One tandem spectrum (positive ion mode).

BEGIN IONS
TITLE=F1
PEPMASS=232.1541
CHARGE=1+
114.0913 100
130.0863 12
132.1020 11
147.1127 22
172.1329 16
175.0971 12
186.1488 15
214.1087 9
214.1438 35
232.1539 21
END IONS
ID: Ion formula C11H22NO4+; adduct and structure open. It comes off at 1.6 min.
Assigned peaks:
232.1539 C11H22NO4+ (precursor)
214.1438 C11H20NO3+ loss of H2O
186.1488 C10H20NO2+ loss of CH2O2
175.0971 C8H15O4+ loss of C3H7N
172.1329 C9H18NO2+ loss of C2H4O2
132.1020 C6H14NO2+
130.0863 C6H12NO2+
114.0913 C6H12NO+

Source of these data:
Source given for the study: built environment
Acquired on: Q Exactive
This injection: extract: 50% ethanol; surface location: couch_Rarmrest; setting: office building; method: C18 positive ESI Q Exactive Plus; material: cloth surface swab
Study: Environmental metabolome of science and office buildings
Tags: built environment
Repository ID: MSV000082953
